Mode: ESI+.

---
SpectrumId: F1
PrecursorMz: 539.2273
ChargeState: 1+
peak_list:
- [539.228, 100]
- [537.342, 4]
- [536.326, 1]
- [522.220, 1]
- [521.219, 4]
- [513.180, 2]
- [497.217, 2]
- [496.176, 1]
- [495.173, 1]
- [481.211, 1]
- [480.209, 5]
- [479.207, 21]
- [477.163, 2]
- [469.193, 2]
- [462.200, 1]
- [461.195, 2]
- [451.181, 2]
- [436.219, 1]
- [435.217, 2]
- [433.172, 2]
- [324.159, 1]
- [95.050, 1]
Ion C28H36NaO9+, likely [M+Na]+ of C28H36O9; structure open. (p = 0.97). Retention time: 5.4 min.
Fragment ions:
- 539.228 C28H36NaO9+ precursor
- 521.219 C28H34NaO8+ (H2O lost)
- 497.217 C26H34NaO8+ (C2H2O lost)
- 479.207 C26H32NaO7+ (C2H4O2 lost)
- 451.181 C26H27O7+ (C2H9NaO2 lost)
- 95.050 C6H7O+

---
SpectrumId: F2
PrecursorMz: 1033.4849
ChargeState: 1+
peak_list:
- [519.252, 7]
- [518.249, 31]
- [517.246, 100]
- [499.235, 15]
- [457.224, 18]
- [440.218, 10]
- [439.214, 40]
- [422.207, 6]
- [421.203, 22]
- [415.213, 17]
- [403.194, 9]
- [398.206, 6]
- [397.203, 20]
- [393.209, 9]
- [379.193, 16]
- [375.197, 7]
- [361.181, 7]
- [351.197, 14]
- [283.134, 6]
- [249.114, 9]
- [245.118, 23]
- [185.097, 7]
The ion is C56H73O18+. (p = 0.97). Retention time: 5.4 min.
Fragment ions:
- 421.203 C26H29O5+
- 415.213 C24H31O6+
- 397.203 C24H29O5+
- 379.193 C24H27O4+
- 375.197 C25H27O3+
- 361.181 C24H25O3+
- 351.197 C23H27O3+
- 283.134 C18H19O3+
- 249.114 C14H17O4+
- 245.118 C15H17O3+
- 185.097 C13H13O+

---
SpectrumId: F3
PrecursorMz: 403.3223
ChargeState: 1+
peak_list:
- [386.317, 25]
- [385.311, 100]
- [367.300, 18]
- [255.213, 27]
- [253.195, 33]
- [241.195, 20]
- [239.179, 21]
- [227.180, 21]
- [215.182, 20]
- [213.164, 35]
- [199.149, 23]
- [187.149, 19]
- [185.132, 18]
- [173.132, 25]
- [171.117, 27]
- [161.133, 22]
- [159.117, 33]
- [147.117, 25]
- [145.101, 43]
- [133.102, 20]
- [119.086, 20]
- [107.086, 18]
Level 2: C26H46O5 | [M+H-2H2O]+ | CC(CCC(O)CCO)C1CCC2C3C(O)CC4CC(O)CCC4(C)C3CC(O)C12C. Retention time: 5.6 min.
Fragment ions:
- 385.311 C26H41O2+ (H2O lost)
- 367.300 C26H39O+ (2 H2O lost)
- 255.213 C19H27+
- 241.195 C18H25+
- 227.180 C17H23+
- 215.182 C16H23+
- 213.164 C16H21+
- 199.149 C15H19+
- 187.149 C14H19+
- 185.132 C14H17+
- 173.132 C13H17+
- 171.117 C13H15+
- 161.133 C12H17+
- 159.117 C12H15+
- 147.117 C11H15+
- 145.101 C11H13+
- 133.102 C10H13+
- 119.086 C9H11+
- 107.086 C8H11+

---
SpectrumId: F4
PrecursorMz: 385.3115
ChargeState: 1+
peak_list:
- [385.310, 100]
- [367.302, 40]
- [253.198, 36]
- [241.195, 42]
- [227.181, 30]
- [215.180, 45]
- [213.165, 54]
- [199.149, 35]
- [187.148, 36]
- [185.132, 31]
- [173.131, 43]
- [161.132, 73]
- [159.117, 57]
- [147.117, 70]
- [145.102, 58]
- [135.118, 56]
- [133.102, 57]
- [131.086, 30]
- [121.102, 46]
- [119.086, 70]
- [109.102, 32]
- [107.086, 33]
The ion is C26H41O2+. (p = 1.00) Possibly an in-source product of F3. Retention time: 5.7 min.
Fragment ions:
- 385.310 C26H41O2+ precursor
- 367.302 C26H39O+ (H2O lost)
- 253.198 C19H25+
- 241.195 C18H25+
- 227.181 C17H23+
- 215.180 C16H23+
- 213.165 C16H21+
- 199.149 C15H19+
- 187.148 C14H19+
- 185.132 C14H17+
- 173.131 C13H17+
- 161.132 C12H17+
- 159.117 C12H15+
- 147.117 C11H15+
- 145.102 C11H13+
- 135.118 C10H15+
- 133.102 C10H13+
- 131.086 C10H11+
- 121.102 C9H13+
- 119.086 C9H11+
- 109.102 C8H13+
- 107.086 C8H11+

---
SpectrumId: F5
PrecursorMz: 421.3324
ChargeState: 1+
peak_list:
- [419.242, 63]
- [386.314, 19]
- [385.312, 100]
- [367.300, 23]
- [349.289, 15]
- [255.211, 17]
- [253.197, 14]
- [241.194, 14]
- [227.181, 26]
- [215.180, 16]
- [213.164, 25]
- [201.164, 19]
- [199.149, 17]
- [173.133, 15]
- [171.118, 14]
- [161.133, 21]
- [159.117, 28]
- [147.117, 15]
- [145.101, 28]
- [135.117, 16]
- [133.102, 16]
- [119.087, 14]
The ion is C26H45O4+. Likely class: Steroids and steroid derivatives. (p = 1.00). Retention time: 5.7 min.
Fragment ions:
- 385.312 C26H41O2+ (2 H2O lost)
- 367.300 C26H39O+ (3 H2O lost)
- 349.289 C26H37+ (H8O4 lost)
- 227.181 C17H23+
- 215.180 C16H23+
- 213.164 C16H21+
- 201.164 C15H21+
- 199.149 C15H19+
- 173.133 C13H17+
- 171.118 C13H15+
- 161.133 C12H17+
- 159.117 C12H15+
- 147.117 C11H15+
- 145.101 C11H13+
- 135.117 C10H15+
- 133.102 C10H13+
- 119.087 C9H11+

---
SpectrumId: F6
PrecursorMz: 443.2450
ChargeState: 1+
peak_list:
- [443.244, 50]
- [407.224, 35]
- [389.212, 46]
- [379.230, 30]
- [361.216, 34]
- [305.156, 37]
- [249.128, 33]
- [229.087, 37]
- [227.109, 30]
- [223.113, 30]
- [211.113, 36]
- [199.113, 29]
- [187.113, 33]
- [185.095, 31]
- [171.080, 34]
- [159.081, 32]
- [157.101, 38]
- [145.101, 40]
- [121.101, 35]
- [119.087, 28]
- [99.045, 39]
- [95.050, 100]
The ion is C26H35O6+. (p = 0.98). Retention time: 5.7 min.
Fragment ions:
- 443.244 C26H35O6+ precursor
- 407.224 C26H31O4+ (2 H2O lost)
- 389.212 C26H29O3+ (3 H2O lost)
- 379.230 C25H31O3+ (CH2O2 + H2O lost)
- 361.216 C25H29O2+ (CH6O4 lost)
- 249.128 C18H17O+
- 229.087 C14H13O3+
- 227.109 C15H15O2+
- 223.113 C16H15O+
- 211.113 C15H15O+
- 199.113 C14H15O+
- 187.113 C13H15O+
- 185.095 C13H13O+
- 171.080 C12H11O+
- 159.081 C11H11O+
- 157.101 C12H13+
- 145.101 C11H13+
- 121.101 C9H13+
- 119.087 C9H11+
- 99.045 C5H7O2+
- 95.050 C6H7O+

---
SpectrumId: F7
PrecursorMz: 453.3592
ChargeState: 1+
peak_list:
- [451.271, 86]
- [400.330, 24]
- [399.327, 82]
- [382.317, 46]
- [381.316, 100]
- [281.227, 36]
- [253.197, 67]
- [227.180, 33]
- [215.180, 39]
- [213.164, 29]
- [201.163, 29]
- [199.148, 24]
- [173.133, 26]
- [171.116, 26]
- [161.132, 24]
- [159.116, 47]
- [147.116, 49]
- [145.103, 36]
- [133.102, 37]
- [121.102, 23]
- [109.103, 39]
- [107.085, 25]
[M+H]+ of C27H48O5: 5beta-cholestane-3alpha,7alpha,12alpha,24,26-pentol, CC(CO)C(O)CCC(C)C1CCC2C3C(O)CC4CC(O)CCC4(C)C3CC(O)C12C, or an isomer much like it. Likely class: Steroids and steroid derivatives. (p = 0.92). Retention time: 5.8 min.
Fragment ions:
- 399.327 C27H43O2+ (3 H2O lost)
- 381.316 C27H41O+ (H8O4 lost)
- 227.180 C17H23+
- 215.180 C16H23+
- 213.164 C16H21+
- 201.163 C15H21+
- 199.148 C15H19+
- 173.133 C13H17+
- 171.116 C13H15+
- 161.132 C12H17+
- 159.116 C12H15+
- 147.116 C11H15+
- 145.103 C11H13+
- 133.102 C10H13+
- 121.102 C9H13+
- 109.103 C8H13+
- 107.085 C8H11+

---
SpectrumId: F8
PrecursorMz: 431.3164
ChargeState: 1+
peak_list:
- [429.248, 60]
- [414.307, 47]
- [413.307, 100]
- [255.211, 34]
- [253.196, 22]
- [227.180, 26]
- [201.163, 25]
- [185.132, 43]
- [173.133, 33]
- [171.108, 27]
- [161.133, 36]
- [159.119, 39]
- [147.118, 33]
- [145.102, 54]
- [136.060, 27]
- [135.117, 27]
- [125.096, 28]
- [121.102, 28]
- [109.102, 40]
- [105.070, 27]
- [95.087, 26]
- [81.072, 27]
The ion is C27H43O4+. Likely class: Steroids and steroid derivatives. (p = 0.97). Retention time: 5.9 min.
Fragment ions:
- 413.307 C27H41O3+ (H2O lost)
- 255.211 C19H27+
- 253.196 C19H25+
- 227.180 C17H23+
- 201.163 C15H21+
- 185.132 C14H17+
- 173.133 C13H17+
- 161.133 C12H17+
- 159.119 C12H15+
- 147.118 C11H15+
- 145.102 C11H13+
- 135.117 C10H15+
- 125.096 C8H13O+
- 121.102 C9H13+
- 109.102 C8H13+
- 105.070 C8H9+
- 95.087 C7H11+

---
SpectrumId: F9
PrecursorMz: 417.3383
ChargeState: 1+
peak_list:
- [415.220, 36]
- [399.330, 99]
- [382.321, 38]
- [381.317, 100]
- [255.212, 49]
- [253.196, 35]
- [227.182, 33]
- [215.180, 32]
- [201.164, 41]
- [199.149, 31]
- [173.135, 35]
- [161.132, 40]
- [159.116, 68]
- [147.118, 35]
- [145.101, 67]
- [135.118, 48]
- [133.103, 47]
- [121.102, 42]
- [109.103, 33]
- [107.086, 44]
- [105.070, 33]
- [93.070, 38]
Ion C27H45O3+, likely [M+H-2H2O]+ of C27H48O5; structure open. Likely class: Steroids and steroid derivatives. (p = 0.87). Retention time: 5.9 min.
Chance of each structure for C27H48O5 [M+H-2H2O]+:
- CC(CO)CC(O)CC(C)C1CCC2C3C(O)CC4CC(O)CCC4(C)C3CC(O)C12C (6%)
- Latimerol, CC(CCCC(CO)CO)C1CCC2C3C(O)CC4CC(O)CCC4(C)C3CC(O)C12C (5%)
- 5beta-Bufol, CC(CCCC(C)(O)CO)C1CCC2C3C(O)CC4CC(O)CCC4(C)C3CC(O)C12C (4%)
- other (85%)
Fragment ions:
- 399.330 C27H43O2+ (H2O lost)
- 381.317 C27H41O+ (2 H2O lost)
- 255.212 C19H27+
- 227.182 C17H23+
- 215.180 C16H23+
- 201.164 C15H21+
- 199.149 C15H19+
- 173.135 C13H17+
- 161.132 C12H17+
- 159.116 C12H15+
- 147.118 C11H15+
- 145.101 C11H13+
- 135.118 C10H15+
- 133.103 C10H13+
- 121.102 C9H13+
- 109.103 C8H13+
- 107.086 C8H11+
- 105.070 C8H9+
- 93.070 C7H9+

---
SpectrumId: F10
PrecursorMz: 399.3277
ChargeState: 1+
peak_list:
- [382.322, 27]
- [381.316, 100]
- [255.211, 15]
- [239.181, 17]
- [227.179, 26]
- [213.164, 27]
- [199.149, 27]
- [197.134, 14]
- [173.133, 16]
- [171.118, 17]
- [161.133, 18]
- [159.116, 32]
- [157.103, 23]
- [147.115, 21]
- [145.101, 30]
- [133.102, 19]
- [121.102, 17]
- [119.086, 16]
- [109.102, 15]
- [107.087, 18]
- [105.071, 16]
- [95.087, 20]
The ion is C27H43O2+. Likely class: Steroids and steroid derivatives. (p = 1.00). Retention time: 5.9 min.
Fragment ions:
- 381.316 C27H41O+ (H2O lost)
- 255.211 C19H27+
- 239.181 C18H23+
- 227.179 C17H23+
- 213.164 C16H21+
- 199.149 C15H19+
- 197.134 C15H17+
- 173.133 C13H17+
- 171.118 C13H15+
- 161.133 C12H17+
- 159.116 C12H15+
- 157.103 C12H13+
- 145.101 C11H13+
- 133.102 C10H13+
- 121.102 C9H13+
- 119.086 C9H11+
- 109.102 C8H13+
- 107.087 C8H11+
- 105.071 C8H9+
- 95.087 C7H11+

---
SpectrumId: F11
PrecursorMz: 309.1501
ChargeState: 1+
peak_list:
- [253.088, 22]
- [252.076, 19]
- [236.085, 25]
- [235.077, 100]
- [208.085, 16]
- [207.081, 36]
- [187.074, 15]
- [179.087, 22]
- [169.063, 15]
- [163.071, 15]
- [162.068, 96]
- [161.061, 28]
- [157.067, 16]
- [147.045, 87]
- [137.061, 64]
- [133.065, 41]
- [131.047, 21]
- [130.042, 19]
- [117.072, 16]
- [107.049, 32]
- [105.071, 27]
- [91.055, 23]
Tentative composition C20H21O3+. (p = 0.81). Retention time: 5.9 min.
Fragment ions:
- 253.088 C16H13O3+ (C4H8 lost)
- 235.077 C16H11O2+ (C4H10O lost)
- 207.081 C15H11O+
- 187.074 C12H11O2+
- 179.087 C14H11+
- 161.061 C10H9O2+
- 157.067 C11H9O+
- 147.045 C9H7O2+
- 137.061 C8H9O2+
- 133.065 C9H9O+
- 117.072 C9H9+
- 107.049 C7H7O+
- 105.071 C8H9+
- 91.055 C7H7+

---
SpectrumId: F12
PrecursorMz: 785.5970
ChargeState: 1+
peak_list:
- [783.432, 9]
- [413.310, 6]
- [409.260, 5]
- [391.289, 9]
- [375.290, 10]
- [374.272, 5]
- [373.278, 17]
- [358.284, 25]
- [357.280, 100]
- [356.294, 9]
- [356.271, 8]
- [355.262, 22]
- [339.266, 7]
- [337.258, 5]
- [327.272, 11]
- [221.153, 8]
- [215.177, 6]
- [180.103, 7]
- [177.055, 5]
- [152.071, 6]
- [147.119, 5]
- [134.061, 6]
The ion is C48H81O8+. Likely class: Steroids and steroid derivatives. (p = 1.00). Retention time: 6.0 min.
Chance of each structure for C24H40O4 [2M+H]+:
- ChenoDeoxyCholic acid, CC(CCC(=O)O)C1CCC2C3C(O)CC4CC(O)CCC4(C)C3CCC12C (20%)
- Deoxycholic acid, CC(CCC(=O)O)C1CCC2C3CCC4CC(O)CCC4(C)C3CC(O)C12C (12%)
- 1beta,3alpha-Dihydroxy-5beta-cholan-24-oic Acid, CC(CCC(=O)O)C1CCC2C3CCC4CC(O)CC(O)C4(C)C3CCC12C (11%)
- Hyodeoxycholic acid, CC(CCC(=O)O)C1CCC2C3CC(O)C4CC(O)CCC4(C)C3CCC12C (7%)
- 3beta,4beta-Dihydroxy-5beta-cholan-24-oic acid, CC(CCC(=O)O)C1CCC2C3CCC4C(O)C(O)CCC4(C)C3CCC12C (6%)
- other (44%)
Fragment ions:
- 413.310 C27H41O3+
- 409.260 C23H37O6+
- 391.289 C24H39O4+
- 375.290 C24H39O3+
- 373.278 C24H37O3+
- 357.280 C24H37O2+
- 355.262 C24H35O2+
- 339.266 C24H35O+
- 337.258 C17H37O6+
- 327.272 C23H35O+
- 221.153 C14H21O2+
- 177.055 C10H9O3+
- 147.119 C11H15+

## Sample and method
Sample origin: Homo sapiens
MS platform: maXis
Preparation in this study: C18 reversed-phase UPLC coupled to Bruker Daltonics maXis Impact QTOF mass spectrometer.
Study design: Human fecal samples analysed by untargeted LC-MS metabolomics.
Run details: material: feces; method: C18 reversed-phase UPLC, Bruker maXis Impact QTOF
Study: ONR - Human- QTOF
